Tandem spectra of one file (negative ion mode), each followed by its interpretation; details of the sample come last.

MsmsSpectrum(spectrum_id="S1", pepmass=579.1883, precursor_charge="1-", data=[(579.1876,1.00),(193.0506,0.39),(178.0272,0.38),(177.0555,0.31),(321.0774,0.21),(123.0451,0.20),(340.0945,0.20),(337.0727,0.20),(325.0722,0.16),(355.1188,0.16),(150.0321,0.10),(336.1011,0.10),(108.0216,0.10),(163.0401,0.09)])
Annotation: Ion C31H31O11-, likely [M-H]- of C31H32O11; structure open. (p = 0.98). CE 27.5.
Candidates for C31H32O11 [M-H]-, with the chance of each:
COc1cc(C(=O)C(CO)Oc2c(OC)cc(C3Oc4c(OC)cc(C=CC=O)cc4C3CO)cc2OC)ccc1O (in silico), p=0.21
other, p=0.79
Peak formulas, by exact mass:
579.1876: C31H31O11- precursor
355.1188: C20H19O6-
340.0945: C19H16O6-•
337.0727: C19H13O6-
336.1011: C20H16O5-•
325.0722: C18H13O6-
321.0774: C19H13O5-
193.0506: C10H9O4-
178.0272: C9H6O4-•
177.0555: C10H9O3-
163.0401: C9H7O3-
150.0321: C8H6O3-•
123.0451: C7H7O2-
108.0216: C6H4O2-•

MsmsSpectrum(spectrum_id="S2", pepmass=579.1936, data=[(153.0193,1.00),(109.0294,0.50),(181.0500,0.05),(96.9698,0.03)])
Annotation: No confident match or formula. CE 27.5.

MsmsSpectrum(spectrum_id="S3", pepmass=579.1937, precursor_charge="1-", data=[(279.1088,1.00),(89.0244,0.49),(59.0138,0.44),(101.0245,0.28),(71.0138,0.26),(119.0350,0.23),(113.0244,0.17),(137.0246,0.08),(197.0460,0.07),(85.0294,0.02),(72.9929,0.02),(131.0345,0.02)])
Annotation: The ion is C24H35O16-. (p = 1.00). CE 27.5.
Peak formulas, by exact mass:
279.1088: C11H19O8-
197.0460: C9H9O5-
137.0246: C7H5O3-
119.0350: C4H7O4-
113.0244: C5H5O3-
101.0245: C4H5O3-
89.0244: C3H5O3-
71.0138: C3H3O2-
59.0138: C2H3O2-

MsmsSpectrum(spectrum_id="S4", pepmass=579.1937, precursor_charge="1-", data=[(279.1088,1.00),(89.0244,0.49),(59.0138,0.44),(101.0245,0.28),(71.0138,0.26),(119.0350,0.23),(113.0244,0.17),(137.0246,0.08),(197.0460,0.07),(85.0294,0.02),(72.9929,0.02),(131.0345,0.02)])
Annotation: The ion is C24H35O16-. (p = 1.00). CE 27.5.
Peak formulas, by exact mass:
279.1088: C11H19O8-
197.0460: C9H9O5-
137.0246: C7H5O3-
119.0350: C4H7O4-
113.0244: C5H5O3-
101.0245: C4H5O3-
89.0244: C3H5O3-
71.0138: C3H3O2-
59.0138: C2H3O2-

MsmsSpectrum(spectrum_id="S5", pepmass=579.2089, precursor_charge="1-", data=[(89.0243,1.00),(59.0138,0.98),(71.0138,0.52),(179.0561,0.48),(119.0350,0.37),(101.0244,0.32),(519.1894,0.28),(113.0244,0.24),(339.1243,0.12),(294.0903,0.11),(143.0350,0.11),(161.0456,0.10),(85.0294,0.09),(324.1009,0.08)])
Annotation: Tentative composition C28H35O13-. (p = 0.81). CE 27.5.
Peak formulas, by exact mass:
519.1894: C26H31O11- (C2H4O2 lost)
339.1243: C20H19O5-
294.0903: C18H14O4-•
179.0561: C6H11O6-
161.0456: C6H9O5-
143.0350: C6H7O4-
119.0350: C4H7O4-
113.0244: C5H5O3-
101.0244: C4H5O3-
89.0243: C3H5O3-
85.0294: C4H5O2-
71.0138: C3H3O2-
59.0138: C2H3O2-

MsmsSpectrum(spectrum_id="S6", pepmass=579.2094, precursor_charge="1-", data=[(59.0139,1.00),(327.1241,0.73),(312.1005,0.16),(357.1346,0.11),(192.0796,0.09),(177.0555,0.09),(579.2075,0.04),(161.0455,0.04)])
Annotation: The ion is C28H35O13-. (p = 0.91). CE 27.5.
Peak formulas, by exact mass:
579.2075: C28H35O13- precursor
357.1346: C20H21O6-
327.1241: C19H19O5-
312.1005: C18H16O5-•
177.0555: C10H9O3-
161.0455: C6H9O5-
59.0139: C2H3O2-

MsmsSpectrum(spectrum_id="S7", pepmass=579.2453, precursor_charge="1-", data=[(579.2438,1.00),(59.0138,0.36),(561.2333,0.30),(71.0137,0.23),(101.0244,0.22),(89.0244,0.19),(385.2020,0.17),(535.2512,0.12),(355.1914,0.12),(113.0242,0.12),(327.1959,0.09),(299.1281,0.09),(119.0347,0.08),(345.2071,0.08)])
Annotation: The ion is C29H39O12-. (p = 0.99). CE 27.5.
Peak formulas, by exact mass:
579.2438: C29H39O12- precursor
561.2333: C29H37O11- (H2O lost)
385.2020: C23H29O5- (C6H10O7 lost)
355.1914: C22H27O4-
345.2071: C21H29O4-
327.1959: C21H27O3-
299.1281: C18H19O4-
119.0347: C4H7O4-
113.0242: C5H5O3-
101.0244: C4H5O3-
89.0244: C3H5O3-
71.0137: C3H3O2-
59.0138: C2H3O2-

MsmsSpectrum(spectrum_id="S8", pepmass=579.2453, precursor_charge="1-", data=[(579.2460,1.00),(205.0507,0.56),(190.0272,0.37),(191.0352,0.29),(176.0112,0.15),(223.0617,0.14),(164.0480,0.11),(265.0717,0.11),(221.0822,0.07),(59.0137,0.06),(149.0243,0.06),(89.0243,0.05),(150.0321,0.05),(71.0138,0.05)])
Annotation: The ion is C29H39O12-. (p = 1.00). CE 27.5.
Peak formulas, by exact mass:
579.2460: C29H39O12- precursor
265.0717: C13H13O6-
223.0617: C11H11O5-
221.0822: C12H13O4-
205.0507: C11H9O4-
191.0352: C10H7O4-
190.0272: C10H6O4-•
164.0480: C9H8O3-•
149.0243: C8H5O3-
89.0243: C3H5O3-
71.0138: C3H3O2-
59.0137: C2H3O2-

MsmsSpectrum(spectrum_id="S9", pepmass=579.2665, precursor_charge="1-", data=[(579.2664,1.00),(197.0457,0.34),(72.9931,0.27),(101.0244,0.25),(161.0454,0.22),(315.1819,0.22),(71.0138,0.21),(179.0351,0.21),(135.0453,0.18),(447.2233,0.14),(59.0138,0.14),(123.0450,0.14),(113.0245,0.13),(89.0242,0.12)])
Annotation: Tentative composition C26H43O14-. (p = 0.84). CE 27.5.
Peak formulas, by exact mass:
579.2664: C26H43O14- precursor
447.2233: C21H35O10- (C5H8O4 lost)
315.1819: C16H27O6-
197.0457: C9H9O5-
179.0351: C9H7O4-
161.0454: C6H9O5-
135.0453: C8H7O2-
123.0450: C7H7O2-
113.0245: C5H5O3-
101.0244: C4H5O3-
89.0242: C3H5O3-
72.9931: C2HO3-
71.0138: C3H3O2-
59.0138: C2H3O2-

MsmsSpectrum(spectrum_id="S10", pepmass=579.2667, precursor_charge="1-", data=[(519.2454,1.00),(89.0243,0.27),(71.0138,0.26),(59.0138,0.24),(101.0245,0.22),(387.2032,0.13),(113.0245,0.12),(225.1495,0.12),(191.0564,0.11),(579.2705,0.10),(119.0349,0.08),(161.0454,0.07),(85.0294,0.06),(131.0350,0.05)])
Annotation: Ion C26H43O14-, likely [M+CH3COO]- of C24H40O12; structure open. (p = 0.95). CE 27.5.
Peak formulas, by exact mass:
579.2705: C26H43O14- precursor
519.2454: C24H39O12- (C2H4O2 lost)
387.2032: C19H31O8- (C7H12O6 lost)
225.1495: C13H21O3-
191.0564: C7H11O6-
161.0454: C6H9O5-
131.0350: C5H7O4-
119.0349: C4H7O4-
113.0245: C5H5O3-
101.0245: C4H5O3-
89.0243: C3H5O3-
85.0294: C4H5O2-
71.0138: C3H3O2-
59.0138: C2H3O2-

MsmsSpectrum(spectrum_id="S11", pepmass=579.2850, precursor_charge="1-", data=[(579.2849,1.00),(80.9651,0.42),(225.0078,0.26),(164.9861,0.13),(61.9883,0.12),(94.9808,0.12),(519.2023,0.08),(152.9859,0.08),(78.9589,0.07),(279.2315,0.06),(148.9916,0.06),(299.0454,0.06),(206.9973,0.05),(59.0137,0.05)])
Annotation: The ion is C27H47O11S-. Class: Glycerolipids. (p = 0.99). CE 27.5.
Peak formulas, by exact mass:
579.2849: C27H47O11S- precursor
299.0454: C9H15O9S-
225.0078: C6H9O7S-
206.9973: C6H7O6S-
164.9861: C4H5O5S-
152.9859: C3H5O5S-
148.9916: C4H5O4S-
94.9808: CH3O3S-
80.9651: HO3S-
59.0137: C2H3O2-

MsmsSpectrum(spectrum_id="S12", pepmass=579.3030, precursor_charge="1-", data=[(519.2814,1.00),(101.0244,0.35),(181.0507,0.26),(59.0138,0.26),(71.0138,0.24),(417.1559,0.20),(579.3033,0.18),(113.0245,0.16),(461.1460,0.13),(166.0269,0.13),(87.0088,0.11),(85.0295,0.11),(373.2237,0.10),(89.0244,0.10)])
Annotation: The ion is C27H47O13-. (p = 0.98). CE 27.5.
Peak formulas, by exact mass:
579.3033: C27H47O13- precursor
519.2814: C25H43O11- (C2H4O2 lost)
373.2237: C19H33O7-
181.0507: C9H9O4-
166.0269: C8H6O4-•
113.0245: C5H5O3-
101.0244: C4H5O3-
89.0244: C3H5O3-
87.0088: C3H3O3-
85.0295: C4H5O2-
71.0138: C3H3O2-
59.0138: C2H3O2-

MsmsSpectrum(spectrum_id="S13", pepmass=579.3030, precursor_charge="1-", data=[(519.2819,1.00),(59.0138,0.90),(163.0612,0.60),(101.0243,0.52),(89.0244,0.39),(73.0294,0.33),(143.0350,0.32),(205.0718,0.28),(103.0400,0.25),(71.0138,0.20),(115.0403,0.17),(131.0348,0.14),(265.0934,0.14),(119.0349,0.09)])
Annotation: Ion C27H47O13-, likely [M+CH3COO]- of C25H44O11; structure open. (p = 0.91). CE 27.5.
Peak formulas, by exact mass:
519.2819: C25H43O11- (C2H4O2 lost)
265.0934: C10H17O8-
205.0718: C8H13O6-
163.0612: C6H11O5-
143.0350: C6H7O4-
131.0348: C5H7O4-
119.0349: C4H7O4-
115.0403: C5H7O3-
103.0400: C4H7O3-
101.0243: C4H5O3-
89.0244: C3H5O3-
73.0294: C3H5O2-
71.0138: C3H3O2-
59.0138: C2H3O2-

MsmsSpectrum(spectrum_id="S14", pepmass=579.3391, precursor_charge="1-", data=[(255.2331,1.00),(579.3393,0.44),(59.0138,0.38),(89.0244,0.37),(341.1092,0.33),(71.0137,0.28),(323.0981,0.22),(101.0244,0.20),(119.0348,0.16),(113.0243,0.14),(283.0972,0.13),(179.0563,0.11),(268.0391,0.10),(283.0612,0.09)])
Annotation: The ion is C28H51O12-. (p = 1.00). CE 27.5.
Peak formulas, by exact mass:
579.3393: C28H51O12- precursor
341.1092: C12H21O11-
323.0981: C12H19O10-
283.0972: C17H15O4-
283.0612: C16H11O5-
255.2331: C16H31O2-
179.0563: C6H11O6-
119.0348: C4H7O4-
113.0243: C5H5O3-
101.0244: C4H5O3-
89.0244: C3H5O3-
71.0137: C3H3O2-
59.0138: C2H3O2-

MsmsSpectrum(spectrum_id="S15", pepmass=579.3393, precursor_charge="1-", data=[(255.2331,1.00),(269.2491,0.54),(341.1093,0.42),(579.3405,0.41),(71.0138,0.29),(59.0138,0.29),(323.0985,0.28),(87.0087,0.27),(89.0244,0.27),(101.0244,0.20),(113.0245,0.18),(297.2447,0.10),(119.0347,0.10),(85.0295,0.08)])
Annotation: The ion is C28H51O12-. (p = 1.00). CE 27.5.
Peak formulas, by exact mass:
579.3405: C28H51O12- precursor
341.1093: C12H21O11-
323.0985: C12H19O10-
297.2447: C18H33O3-
269.2491: C17H33O2-
255.2331: C16H31O2-
119.0347: C4H7O4-
113.0245: C5H5O3-
101.0244: C4H5O3-
89.0244: C3H5O3-
87.0087: C3H3O3-
85.0295: C4H5O2-
71.0138: C3H3O2-
59.0138: C2H3O2-

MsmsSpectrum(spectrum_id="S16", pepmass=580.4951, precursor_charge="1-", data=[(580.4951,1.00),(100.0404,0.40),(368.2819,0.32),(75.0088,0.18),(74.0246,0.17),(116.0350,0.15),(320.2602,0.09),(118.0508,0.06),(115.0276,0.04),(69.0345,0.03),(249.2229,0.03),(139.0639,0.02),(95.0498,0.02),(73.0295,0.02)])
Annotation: Tentative composition C35H66NO5-. (p = 0.63). CE 27.5.
Peak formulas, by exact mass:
580.4951: C35H66NO5- precursor
368.2819: C21H38NO4-
320.2602: C20H34NO2-
249.2229: C17H29O-
118.0508: C4H8NO3-
116.0350: C4H6NO3-
100.0404: C4H6NO2-
95.0498: C6H7O-
75.0088: C2H3O3-
74.0246: C2H4NO2-
73.0295: C3H5O2-
69.0345: C4H5O-

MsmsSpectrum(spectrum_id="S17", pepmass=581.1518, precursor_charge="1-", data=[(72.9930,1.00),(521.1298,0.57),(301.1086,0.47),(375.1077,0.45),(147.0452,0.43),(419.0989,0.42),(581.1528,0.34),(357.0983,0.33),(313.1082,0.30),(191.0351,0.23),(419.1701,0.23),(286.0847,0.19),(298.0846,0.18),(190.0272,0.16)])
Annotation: The ion is C26H29O15-. (p = 0.99). CE 27.5.
Peak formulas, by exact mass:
581.1528: C26H29O15- precursor
521.1298: C24H25O13- (C2H4O2 lost)
419.1701: C22H27O8- (C4H2O7 lost)
419.0989: C20H19O10- (C6H10O5 lost)
375.1077: C19H19O8-
357.0983: C19H17O7-
313.1082: C18H17O5-
301.1086: C17H17O5-
298.0846: C17H14O5-•
286.0847: C16H14O5-•
191.0351: C10H7O4-
190.0272: C10H6O4-•
147.0452: C9H7O2-
72.9930: C2HO3-

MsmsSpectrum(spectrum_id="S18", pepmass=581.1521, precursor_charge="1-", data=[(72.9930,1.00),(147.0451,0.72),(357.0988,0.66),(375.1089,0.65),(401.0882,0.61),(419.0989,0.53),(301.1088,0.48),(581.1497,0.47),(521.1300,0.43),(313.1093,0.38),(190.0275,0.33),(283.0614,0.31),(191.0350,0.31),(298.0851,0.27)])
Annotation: The ion is C26H29O15-. (p = 0.99). CE 27.5.
Peak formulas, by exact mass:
581.1497: C26H29O15- precursor
521.1300: C24H25O13- (C2H4O2 lost)
419.0989: C20H19O10- (C6H10O5 lost)
401.0882: C20H17O9- (C6H12O6 lost)
375.1089: C19H19O8-
357.0988: C19H17O7-
313.1093: C18H17O5-
301.1088: C17H17O5-
298.0851: C17H14O5-•
283.0614: C16H11O5-
191.0350: C10H7O4-
190.0275: C10H6O4-•
147.0451: C9H7O2-
72.9930: C2HO3-

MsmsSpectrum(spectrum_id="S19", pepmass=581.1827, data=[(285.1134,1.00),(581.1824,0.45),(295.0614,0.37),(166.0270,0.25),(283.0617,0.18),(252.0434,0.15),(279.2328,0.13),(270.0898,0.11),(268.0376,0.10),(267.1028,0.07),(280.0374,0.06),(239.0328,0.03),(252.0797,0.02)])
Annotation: Unknown. CE 27.5.

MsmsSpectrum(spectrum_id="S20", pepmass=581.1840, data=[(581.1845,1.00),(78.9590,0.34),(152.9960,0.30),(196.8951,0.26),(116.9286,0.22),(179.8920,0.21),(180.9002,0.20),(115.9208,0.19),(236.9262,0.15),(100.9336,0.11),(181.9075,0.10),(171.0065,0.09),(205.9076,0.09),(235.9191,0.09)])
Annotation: No confident match or formula. CE 27.5.

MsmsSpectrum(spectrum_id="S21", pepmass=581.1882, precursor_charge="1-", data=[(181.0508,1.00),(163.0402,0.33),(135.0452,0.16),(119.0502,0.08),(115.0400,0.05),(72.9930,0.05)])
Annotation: The ion is C27H33O14-. (p = 0.95). CE 27.5.
Peak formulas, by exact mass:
181.0508: C9H9O4-
163.0402: C9H7O3-
135.0452: C8H7O2-
119.0502: C8H7O-
115.0400: C5H7O3-
72.9930: C2HO3-

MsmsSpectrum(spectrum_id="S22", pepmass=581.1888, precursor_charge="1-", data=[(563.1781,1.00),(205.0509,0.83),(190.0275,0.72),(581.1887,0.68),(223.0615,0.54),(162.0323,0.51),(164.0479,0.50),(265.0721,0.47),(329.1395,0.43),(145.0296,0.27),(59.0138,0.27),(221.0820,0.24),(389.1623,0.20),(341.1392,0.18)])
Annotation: Ion C27H33O14-, likely [M-H]- of C27H34O14; structure open. (p = 0.97). CE 27.5.
Peak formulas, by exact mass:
581.1887: C27H33O14- precursor
563.1781: C27H31O13- (H2O lost)
389.1623: C21H25O7- (C6H8O7 lost)
341.1392: C20H21O5-
329.1395: C19H21O5-
265.0721: C13H13O6-
223.0615: C11H11O5-
221.0820: C12H13O4-
205.0509: C11H9O4-
190.0275: C10H6O4-•
164.0479: C9H8O3-•
162.0323: C9H6O3-•
145.0296: C9H5O2-
59.0138: C2H3O2-

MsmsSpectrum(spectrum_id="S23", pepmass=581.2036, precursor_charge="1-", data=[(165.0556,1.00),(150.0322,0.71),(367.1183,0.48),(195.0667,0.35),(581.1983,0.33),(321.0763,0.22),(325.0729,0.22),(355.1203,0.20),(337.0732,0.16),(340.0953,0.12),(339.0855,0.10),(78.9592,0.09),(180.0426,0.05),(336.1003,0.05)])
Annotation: Ion C31H33O11-, likely [M-H]- of C31H34O11; structure open. Class: 2-arylbenzofuran flavonoids. (p = 0.96). CE 27.5.
Candidates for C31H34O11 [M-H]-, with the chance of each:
buddlenol A, COc1cc(C(O)C(CO)Oc2c(OC)cc(C3Oc4c(OC)cc(C=CC=O)cc4C3CO)cc2OC)ccc1O, p=0.44
other, p=0.56
Peak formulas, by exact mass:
581.1983: C31H33O11- precursor
367.1183: C21H19O6-
355.1203: C20H19O6-
340.0953: C19H16O6-•
337.0732: C19H13O6-
325.0729: C18H13O6-
321.0763: C19H13O5-
195.0667: C10H11O4-
165.0556: C9H9O3-
150.0322: C8H6O3-•

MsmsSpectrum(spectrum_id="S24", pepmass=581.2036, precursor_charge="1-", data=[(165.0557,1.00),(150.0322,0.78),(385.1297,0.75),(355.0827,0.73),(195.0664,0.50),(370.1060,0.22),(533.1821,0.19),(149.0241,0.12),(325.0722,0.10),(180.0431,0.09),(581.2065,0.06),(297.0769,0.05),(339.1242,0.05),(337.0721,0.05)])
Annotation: The ion is C31H33O11-. (p = 0.99). CE 27.5.
Peak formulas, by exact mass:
581.2065: C31H33O11- precursor
533.1821: C30H29O9- (CH4O2 lost)
385.1297: C21H21O7- (C10H12O4 lost)
370.1060: C20H18O7-•
355.0827: C19H15O7-
339.1242: C20H19O5-
337.0721: C19H13O6-
325.0722: C18H13O6-
297.0769: C17H13O5-
195.0664: C10H11O4-
165.0557: C9H9O3-
150.0322: C8H6O3-•
149.0241: C8H5O3-

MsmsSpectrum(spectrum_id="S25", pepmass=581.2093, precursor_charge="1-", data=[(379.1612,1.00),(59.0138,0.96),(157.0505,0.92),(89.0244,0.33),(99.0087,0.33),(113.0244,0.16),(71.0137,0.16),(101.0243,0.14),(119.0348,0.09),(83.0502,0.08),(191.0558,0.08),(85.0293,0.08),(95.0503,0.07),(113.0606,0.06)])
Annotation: Tentative composition C24H37O16-. (p = 0.75). CE 27.5.
Peak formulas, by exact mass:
379.1612: C16H27O10-
191.0558: C7H11O6-
157.0505: C7H9O4-
119.0348: C4H7O4-
113.0606: C6H9O2-
113.0244: C5H5O3-
101.0243: C4H5O3-
99.0087: C4H3O3-
95.0503: C6H7O-
89.0244: C3H5O3-
85.0293: C4H5O2-
83.0502: C5H7O-
71.0137: C3H3O2-
59.0138: C2H3O2-

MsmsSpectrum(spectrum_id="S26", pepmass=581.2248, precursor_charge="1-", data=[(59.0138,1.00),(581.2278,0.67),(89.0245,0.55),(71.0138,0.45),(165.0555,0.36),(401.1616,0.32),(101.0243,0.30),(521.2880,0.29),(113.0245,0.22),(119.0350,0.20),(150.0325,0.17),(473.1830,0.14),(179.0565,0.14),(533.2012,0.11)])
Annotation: Ion C28H37O13-, likely [M-H]- of C28H38O13; structure open. (p = 0.95). CE 27.5.
Candidates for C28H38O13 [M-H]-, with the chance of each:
Lyoniresinol 9'-glucoside, COc1cc(C2c3c(cc(OC)c(O)c3OC)CC(CO)C2COC2OC(CO)C(O)C(O)C2O)cc(OC)c1O, p=0.08
Lyoniresinol 9-glucoside, COc1cc(C2c3c(cc(OC)c(O)c3OC)CC(COC3OC(CO)C(O)C(O)C3O)C2CO)cc(OC)c1O, p=0.03
COc1cc(CC2COC(c3cc(OC)c(O)c(OC)c3)C2COC2OC(CO)C(O)C(O)C2O)cc(OC)c1O, p=0.03
other, p=0.86
Peak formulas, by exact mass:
581.2278: C28H37O13- precursor
533.2012: C27H33O11- (CH4O2 lost)
473.1830: C25H29O9- (C3H8O4 lost)
401.1616: C22H25O7- (C6H12O6 lost)
179.0565: C6H11O6-
165.0555: C9H9O3-
150.0325: C8H6O3-•
119.0350: C4H7O4-
113.0245: C5H5O3-
101.0243: C4H5O3-
89.0245: C3H5O3-
71.0138: C3H3O2-
59.0138: C2H3O2-

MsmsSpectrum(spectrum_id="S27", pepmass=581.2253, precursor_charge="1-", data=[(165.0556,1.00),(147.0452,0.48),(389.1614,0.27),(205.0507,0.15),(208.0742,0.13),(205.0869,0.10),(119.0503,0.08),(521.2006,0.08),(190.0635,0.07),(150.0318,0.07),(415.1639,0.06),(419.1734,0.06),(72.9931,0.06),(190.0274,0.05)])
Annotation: Ion C32H32F3N2O5-; neutral C32H33F3N2O5, RDBE 16; structure open. CE 27.5.
Peak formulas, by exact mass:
419.1734: C26H22F3N2- (C6H10O5 lost)
208.0742: C11H12O4-•
205.0869: C12H13O3-
205.0507: C11H9O4-
165.0556: C9H9O3-
147.0452: C9H7O2-
119.0503: C8H7O-
72.9931: C2HO3-

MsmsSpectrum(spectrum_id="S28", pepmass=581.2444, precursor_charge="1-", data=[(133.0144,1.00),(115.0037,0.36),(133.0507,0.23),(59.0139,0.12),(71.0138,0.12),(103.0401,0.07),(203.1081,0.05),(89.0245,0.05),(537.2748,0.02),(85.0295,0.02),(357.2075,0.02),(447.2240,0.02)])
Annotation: Precursor ion composition C25H41O15-; no structure assigned. CE 27.5.
Peak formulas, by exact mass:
203.1081: C13H15O2-
133.0507: C5H9O4-
133.0144: C4H5O5-
115.0037: C4H3O4-
103.0401: C4H7O3-
89.0245: C3H5O3-
71.0138: C3H3O2-
59.0139: C2H3O2-

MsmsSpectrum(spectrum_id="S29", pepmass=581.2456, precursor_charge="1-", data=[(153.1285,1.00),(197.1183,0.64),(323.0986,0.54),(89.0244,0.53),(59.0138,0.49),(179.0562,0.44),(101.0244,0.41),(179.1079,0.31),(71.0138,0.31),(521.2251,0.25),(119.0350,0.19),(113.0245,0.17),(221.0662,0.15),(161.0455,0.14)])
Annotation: Tentative composition C25H41O15-. (p = 0.84). CE 27.5.
Peak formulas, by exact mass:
521.2251: C23H37O13- (C2H4O2 lost)
323.0986: C12H19O10-
221.0662: C8H13O7-
197.1183: C11H17O3-
179.1079: C11H15O2-
179.0562: C6H11O6-
161.0455: C6H9O5-
153.1285: C10H17O-
119.0350: C4H7O4-
113.0245: C5H5O3-
101.0244: C4H5O3-
89.0244: C3H5O3-
71.0138: C3H3O2-
59.0138: C2H3O2-

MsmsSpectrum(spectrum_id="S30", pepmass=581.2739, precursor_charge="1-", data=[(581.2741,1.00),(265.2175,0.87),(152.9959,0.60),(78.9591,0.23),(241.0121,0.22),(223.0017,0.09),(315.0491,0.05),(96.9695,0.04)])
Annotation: Level 3: LPI 17:2 | C26H47O12P | [M-H]-. CE 27.5.
Peak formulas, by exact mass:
581.2741: C26H46O12P- precursor
315.0491: C9H16O10P-
265.2175: C17H29O2-
241.0121: C6H10O8P-
223.0017: C6H8O7P-
152.9959: C3H6O5P-
96.9695: H2O4P-
78.9591: O3P-

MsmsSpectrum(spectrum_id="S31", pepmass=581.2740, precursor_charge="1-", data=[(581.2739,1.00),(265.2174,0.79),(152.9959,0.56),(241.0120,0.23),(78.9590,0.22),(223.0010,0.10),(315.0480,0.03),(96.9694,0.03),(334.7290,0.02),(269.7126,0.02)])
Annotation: Fragments are those of a lysophosphatidylinositol. Mass fits LPI 17:2, C26H47O12P, as [M-H]-. CE 27.5.
Peak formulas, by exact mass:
581.2739: C26H46O12P- precursor
315.0480: C9H16O10P-
265.2174: C17H29O2-
241.0120: C6H10O8P-
223.0010: C6H8O7P-
152.9959: C3H6O5P-
78.9590: O3P-

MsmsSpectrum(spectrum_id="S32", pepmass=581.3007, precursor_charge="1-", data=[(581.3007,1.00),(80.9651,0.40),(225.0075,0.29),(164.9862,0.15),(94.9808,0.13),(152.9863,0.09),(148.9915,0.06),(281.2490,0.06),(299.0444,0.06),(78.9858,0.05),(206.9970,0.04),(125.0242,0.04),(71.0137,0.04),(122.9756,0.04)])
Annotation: Ion C27H49O11S-, likely [M-H]- of C27H50O11S; structure open. Class: Glycerolipids. (p = 0.99). CE 27.5.
Peak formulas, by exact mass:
581.3007: C27H49O11S- precursor
299.0444: C9H15O9S-
281.2490: C18H33O2-
225.0075: C6H9O7S-
206.9970: C6H7O6S-
164.9862: C4H5O5S-
152.9863: C3H5O5S-
148.9915: C4H5O4S-
125.0242: C6H5O3-
122.9756: C2H3O4S-
94.9808: CH3O3S-
80.9651: HO3S-
78.9858: CH3O2S-
71.0137: C3H3O2-

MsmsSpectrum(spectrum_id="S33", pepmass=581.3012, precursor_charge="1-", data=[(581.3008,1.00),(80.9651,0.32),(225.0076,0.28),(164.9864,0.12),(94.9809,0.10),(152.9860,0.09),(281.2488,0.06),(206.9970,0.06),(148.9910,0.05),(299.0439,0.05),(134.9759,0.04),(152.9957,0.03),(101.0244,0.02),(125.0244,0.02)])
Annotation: Ion C27H49O11S-, likely [M-H]- of C27H50O11S; structure open. Class: Glycerolipids. (p = 0.98). CE 27.5.
Peak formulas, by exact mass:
581.3008: C27H49O11S- precursor
299.0439: C9H15O9S-
281.2488: C18H33O2-
225.0076: C6H9O7S-
206.9970: C6H7O6S-
164.9864: C4H5O5S-
152.9860: C3H5O5S-
148.9910: C4H5O4S-
134.9759: C3H3O4S-
125.0244: C6H5O3-
101.0244: C4H5O3-
94.9809: CH3O3S-
80.9651: HO3S-

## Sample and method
Source given for the study: Coptis chinensis
Mass spectrometer: Q Exactive
Dataset: Reference metabolome of Coptis chinensis, several tissues, redundant spectra removed
